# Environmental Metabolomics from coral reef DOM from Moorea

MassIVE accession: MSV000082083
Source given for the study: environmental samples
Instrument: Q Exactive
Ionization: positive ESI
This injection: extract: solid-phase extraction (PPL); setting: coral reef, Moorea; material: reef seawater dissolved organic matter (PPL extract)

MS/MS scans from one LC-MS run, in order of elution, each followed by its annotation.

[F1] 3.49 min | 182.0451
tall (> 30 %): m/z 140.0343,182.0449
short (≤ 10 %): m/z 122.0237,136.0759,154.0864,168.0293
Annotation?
The ion is C8H8NO4+. Likely class: Pyridines and derivatives.
Annotated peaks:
- 140.0343 C6H6NO3+ loss of C2H2O
- 168.0293 C7H6NO4+ loss of CH2
- 182.0449 C8H8NO4+ (precursor)

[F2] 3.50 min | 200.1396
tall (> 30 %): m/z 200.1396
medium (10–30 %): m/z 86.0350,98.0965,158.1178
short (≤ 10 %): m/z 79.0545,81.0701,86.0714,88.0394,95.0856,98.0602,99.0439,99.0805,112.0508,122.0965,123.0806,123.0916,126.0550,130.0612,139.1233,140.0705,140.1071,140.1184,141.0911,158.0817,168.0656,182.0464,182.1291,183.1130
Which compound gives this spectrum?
Ion C9H18N3O2+, likely [M+H]+ of C9H17N3O2; structure open.
Annotated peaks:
- 79.0545 C6H7+
- 81.0701 C6H9+
- 86.0714 C3H8N3+
- 95.0856 C7H11+
- 98.0602 C5H8NO+
- 98.0965 C6H12N+
- 99.0439 C5H7O2+
- 99.0805 C6H11O+
- 112.0508 C4H6N3O+ loss of C5H12O
- 122.0965 C8H12N+ loss of CH6N2O2
- 123.0806 C8H11O+ loss of CH7N3O
- 123.0916 C7H11N2+ loss of C2H7NO2
- 126.0550 C6H8NO2+ loss of C3H10N2
- 130.0612 C4H8N3O2+ loss of C5H10
- 139.1233 C8H15N2+ loss of CH3NO2
- 140.0705 C7H10NO2+ loss of C2H8N2
- 140.1071 C8H14NO+ loss of CH4N2O
- 140.1184 C7H14N3+ loss of C2H4O2
- 141.0911 C8H13O2+ loss of CH5N3
- 158.1178 C8H16NO2+ loss of CH2N2
- 182.1291 C9H16N3O+ loss of H2O
- 183.1130 C9H15N2O2+ loss of NH3
- 200.1396 C9H18N3O2+ (precursor)

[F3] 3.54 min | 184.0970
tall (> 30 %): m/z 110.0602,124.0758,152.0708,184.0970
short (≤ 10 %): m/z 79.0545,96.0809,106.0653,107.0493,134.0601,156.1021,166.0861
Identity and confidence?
The ion is C9H14NO3+.
Annotated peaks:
- 96.0809 C6H10N+ loss of C3H4O3
- 106.0653 C7H8N+ loss of C2H6O3
- 110.0602 C6H8NO+ loss of C3H6O2
- 124.0758 C7H10NO+ loss of C2H4O2
- 134.0601 C8H8NO+ loss of CH6O2
- 152.0708 C8H10NO2+ loss of CH4O
- 156.1021 C8H14NO2+ loss of CO
- 166.0861 C9H12NO2+ loss of H2O
- 184.0970 C9H14NO3+ (precursor)

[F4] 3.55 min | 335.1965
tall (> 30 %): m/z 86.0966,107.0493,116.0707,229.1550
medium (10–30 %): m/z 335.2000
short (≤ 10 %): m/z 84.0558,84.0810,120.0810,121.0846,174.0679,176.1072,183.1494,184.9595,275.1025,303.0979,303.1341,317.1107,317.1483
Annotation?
Ion C18H27N2O4+, likely [M+H]+ of C18H26N2O4; structure open.
Annotated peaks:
- 84.0810 C5H10N+
- 86.0966 C5H12N+
- 107.0493 C7H7O+
- 116.0707 C5H10NO2+
- 120.0810 C8H10N+
- 229.1550 C11H21N2O3+
- 335.2000 C18H27N2O4+ (precursor)

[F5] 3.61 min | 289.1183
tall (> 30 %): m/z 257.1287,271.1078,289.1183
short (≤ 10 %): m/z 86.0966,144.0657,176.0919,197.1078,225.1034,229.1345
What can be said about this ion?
Ion C15H17N2O4+, likely [M+H]+ of C15H16N2O4; structure open.
Annotated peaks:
- 271.1078 C15H15N2O3+ loss of H2O
- 289.1183 C15H17N2O4+ (precursor)

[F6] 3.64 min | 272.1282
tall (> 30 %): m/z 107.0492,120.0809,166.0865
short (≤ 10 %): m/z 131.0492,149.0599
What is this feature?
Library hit: O=C(O)C(Cc1ccccc1)NCc1ccccc1O; C16H17NO3; [M+H]+.
Annotated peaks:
- 107.0492 C7H7O+ (*Cc1ccccc1O)
- 120.0809 C8H10N+ phenylalanine immonium
- 131.0492 C9H7O+
- 149.0599 C9H9O2+ (*C(Cc1ccccc1)C(=O)O)
- 166.0865 C9H12NO2+ (*NC(Cc1ccccc1)C(=O)O)

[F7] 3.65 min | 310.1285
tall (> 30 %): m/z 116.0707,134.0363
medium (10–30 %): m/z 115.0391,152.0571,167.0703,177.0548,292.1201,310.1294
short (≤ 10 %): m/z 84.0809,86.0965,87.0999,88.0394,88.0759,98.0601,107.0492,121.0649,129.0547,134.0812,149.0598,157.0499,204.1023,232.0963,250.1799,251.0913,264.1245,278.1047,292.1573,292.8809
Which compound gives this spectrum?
Ion C15H20NO6+, likely [M+H]+ of C15H19NO6; structure open.
Annotated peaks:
- 84.0809 C5H10N+
- 86.0965 C5H12N+
- 88.0394 C3H6NO2+
- 88.0759 C4H10NO+
- 107.0492 C7H7O+
- 115.0391 C5H7O3+
- 116.0707 C5H10NO2+
- 121.0649 C8H9O+
- 134.0363 C8H6O2+•
- 134.0812 C5H12NO3+
- 149.0598 C9H9O2+
- 167.0703 C9H11O3+
- 177.0548 C10H9O3+
- 251.0913 C13H15O5+ loss of C2H5NO
- 310.1294 C15H20NO6+ (precursor)

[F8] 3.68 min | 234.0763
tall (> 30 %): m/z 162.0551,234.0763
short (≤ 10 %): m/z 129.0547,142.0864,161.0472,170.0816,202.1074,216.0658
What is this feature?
The ion is C12H12NO4+.
Annotated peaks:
- 162.0551 C9H8NO2+ loss of C3H4O2
- 216.0658 C12H10NO3+ loss of H2O
- 234.0763 C12H12NO4+ (precursor)

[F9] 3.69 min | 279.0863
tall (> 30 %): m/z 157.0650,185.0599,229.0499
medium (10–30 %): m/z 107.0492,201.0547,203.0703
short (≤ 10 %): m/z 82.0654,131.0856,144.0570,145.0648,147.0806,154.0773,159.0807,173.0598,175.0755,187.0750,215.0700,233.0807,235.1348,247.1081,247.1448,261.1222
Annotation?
The ion is C14H15O6+.
Annotated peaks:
- 107.0492 C7H7O+
- 131.0856 C10H11+
- 145.0648 C10H9O+
- 157.0650 C11H9O+
- 159.0807 C11H11O+
- 173.0598 C11H9O2+
- 185.0599 C12H9O2+ loss of C2H6O4
- 201.0547 C12H9O3+ loss of C2H6O3
- 203.0703 C12H11O3+ loss of C2H4O3
- 229.0499 C13H9O4+ loss of CH6O2
- 233.0807 C13H13O4+ loss of CH2O2

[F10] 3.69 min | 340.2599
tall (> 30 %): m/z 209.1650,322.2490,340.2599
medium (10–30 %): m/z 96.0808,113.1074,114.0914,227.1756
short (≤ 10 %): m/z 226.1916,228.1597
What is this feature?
The ion is C18H34N3O3+. Likely class: Lactams.
Annotated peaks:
- 96.0808 C6H10N+
- 113.1074 C6H13N2+
- 114.0914 C6H12NO+
- 209.1650 C12H21N2O+
- 226.1916 C12H24N3O+
- 227.1756 C12H23N2O2+
- 322.2490 C18H32N3O2+ loss of H2O
- 340.2599 C18H34N3O3+ (precursor)

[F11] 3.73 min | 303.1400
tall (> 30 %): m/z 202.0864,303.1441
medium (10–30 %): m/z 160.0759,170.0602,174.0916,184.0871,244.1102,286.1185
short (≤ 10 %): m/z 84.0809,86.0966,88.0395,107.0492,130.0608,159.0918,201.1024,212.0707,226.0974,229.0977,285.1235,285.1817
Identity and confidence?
Unassigned.

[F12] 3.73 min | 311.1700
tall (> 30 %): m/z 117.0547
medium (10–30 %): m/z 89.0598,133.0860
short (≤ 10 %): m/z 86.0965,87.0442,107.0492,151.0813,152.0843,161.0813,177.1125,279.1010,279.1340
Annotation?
The ion is C13H27O8+. Likely class: Carboxylic acids and derivatives.
Annotated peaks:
- 89.0598 C4H9O2+
- 117.0547 C5H9O3+
- 133.0860 C6H13O3+
- 161.0813 C7H13O4+

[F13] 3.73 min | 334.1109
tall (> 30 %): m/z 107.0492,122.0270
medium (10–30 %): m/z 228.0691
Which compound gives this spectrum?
Ion C17H20NO4S+, likely [M+H]+ of C17H19NO4S; structure open. Likely class: Carboxylic acids and derivatives.
Annotated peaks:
- 107.0492 C7H7O+
- 122.0270 C3H8NO2S+
- 228.0691 C10H14NO3S+

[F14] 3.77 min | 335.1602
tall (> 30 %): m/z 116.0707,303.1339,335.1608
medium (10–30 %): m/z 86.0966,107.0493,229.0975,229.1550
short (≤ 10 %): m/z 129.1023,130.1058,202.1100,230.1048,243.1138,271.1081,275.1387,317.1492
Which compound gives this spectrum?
Tentative composition C17H23N2O5+.
Annotated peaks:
- 86.0966 C5H12N+
- 107.0493 C7H7O+
- 116.0707 C5H10NO2+
- 229.0975 C13H13N2O2+
- 271.1081 C15H15N2O3+ loss of C2H8O2
- 303.1339 C16H19N2O4+ loss of CH4O
- 335.1608 C17H23N2O5+ (precursor)

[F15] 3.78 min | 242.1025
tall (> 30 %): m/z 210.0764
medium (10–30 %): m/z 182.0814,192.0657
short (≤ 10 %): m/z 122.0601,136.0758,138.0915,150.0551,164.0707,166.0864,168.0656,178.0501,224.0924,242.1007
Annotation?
The ion is C11H16NO5+.
Annotated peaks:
- 136.0758 C8H10NO+
- 150.0551 C8H8NO2+ loss of C3H8O3
- 164.0707 C9H10NO2+ loss of C2H6O3
- 168.0656 C8H10NO3+ loss of C3H6O2
- 182.0814 C9H12NO3+ loss of C2H4O2
- 192.0657 C10H10NO3+ loss of CH6O2
- 210.0764 C10H12NO4+ loss of CH4O
- 242.1007 C11H16NO5+ (precursor)

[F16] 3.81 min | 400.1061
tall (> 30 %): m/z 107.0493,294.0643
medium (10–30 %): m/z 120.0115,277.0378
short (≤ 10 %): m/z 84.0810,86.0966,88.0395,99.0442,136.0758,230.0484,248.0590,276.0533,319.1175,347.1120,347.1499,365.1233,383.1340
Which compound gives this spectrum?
The ion is best explained as C17H22NO8S+.
Annotated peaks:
- 107.0493 C7H7O+
- 230.0484 C9H12NO4S+
- 248.0590 C9H14NO5S+
- 276.0533 C10H14NO6S+
- 277.0378 C10H13O7S+
- 294.0643 C10H16NO7S+

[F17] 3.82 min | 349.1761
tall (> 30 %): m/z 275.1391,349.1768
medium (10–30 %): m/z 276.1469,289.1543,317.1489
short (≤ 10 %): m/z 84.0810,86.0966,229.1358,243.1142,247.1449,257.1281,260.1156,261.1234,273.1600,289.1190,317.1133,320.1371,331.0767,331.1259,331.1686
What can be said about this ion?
Tentative composition C18H25N2O5+.
Annotated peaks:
- 257.1281 C15H17N2O2+ loss of C3H8O3
- 261.1234 C14H17N2O3+ loss of C4H8O2
- 275.1391 C15H19N2O3+ loss of C3H6O2
- 276.1469 C15H20N2O3+•
- 289.1543 C16H21N2O3+ loss of C2H4O2
- 317.1489 C17H21N2O4+ loss of CH4O
- 349.1768 C18H25N2O5+ (precursor)

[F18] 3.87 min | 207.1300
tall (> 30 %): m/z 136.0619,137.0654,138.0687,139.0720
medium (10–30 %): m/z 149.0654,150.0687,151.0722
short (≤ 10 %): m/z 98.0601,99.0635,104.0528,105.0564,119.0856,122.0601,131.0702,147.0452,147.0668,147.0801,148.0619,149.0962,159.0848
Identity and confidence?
Not annotated.

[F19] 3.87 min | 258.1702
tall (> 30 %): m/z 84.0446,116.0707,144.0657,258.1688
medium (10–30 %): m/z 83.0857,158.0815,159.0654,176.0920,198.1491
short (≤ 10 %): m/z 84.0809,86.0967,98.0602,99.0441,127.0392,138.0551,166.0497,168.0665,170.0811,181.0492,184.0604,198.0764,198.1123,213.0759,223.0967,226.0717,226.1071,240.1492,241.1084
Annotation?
Ion C13H24NO4+, likely [M+H]+ of C13H23NO4; structure open. Likely class: Carboxylic acids and derivatives.
Annotated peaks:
- 83.0857 C6H11+
- 84.0446 C4H6NO+
- 98.0602 C5H8NO+
- 116.0707 C5H10NO2+
- 138.0551 C7H8NO2+
- 144.0657 C6H10NO3+
- 158.0815 C7H12NO3+
- 159.0654 C7H11O4+ loss of C6H13N
- 170.0811 C8H12NO3+ loss of C5H12O
- 176.0920 C7H14NO4+ loss of C6H10
- 198.1491 C11H20NO2+ loss of C2H4O2
- 258.1688 C13H24NO4+ (precursor)
Possible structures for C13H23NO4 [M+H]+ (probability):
- 0.19 COC(=O)CCC(NC1CCCCC1)C(=O)OC (in silico)
- 0.81 not listed

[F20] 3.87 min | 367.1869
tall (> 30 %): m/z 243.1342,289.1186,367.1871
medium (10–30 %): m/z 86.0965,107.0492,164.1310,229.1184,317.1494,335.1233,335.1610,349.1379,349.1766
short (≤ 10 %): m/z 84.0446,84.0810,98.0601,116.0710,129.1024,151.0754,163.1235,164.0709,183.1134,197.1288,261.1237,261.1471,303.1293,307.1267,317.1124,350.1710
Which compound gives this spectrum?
Tentative composition C18H27N2O6+.
Annotated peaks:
- 84.0446 C4H6NO+
- 84.0810 C5H10N+
- 86.0965 C5H12N+
- 98.0601 C5H8NO+
- 107.0492 C7H7O+
- 116.0710 C5H10NO2+
- 129.1024 C6H13N2O+
- 151.0754 C9H11O2+
- 163.1235 C10H15N2+
- 164.0709 C9H10NO2+
- 164.1310 C10H16N2+•
- 183.1134 C9H15N2O2+
- 197.1288 C10H17N2O2+
- 229.1184 C10H17N2O4+
- 243.1342 C11H19N2O4+
- 261.1237 C14H17N2O3+
- 289.1186 C15H17N2O4+ loss of C3H10O2
- 317.1494 C17H21N2O4+ loss of CH6O2
- 335.1610 C17H23N2O5+ loss of CH4O
- 349.1766 C18H25N2O5+ loss of H2O
- 367.1871 C18H27N2O6+ (precursor)
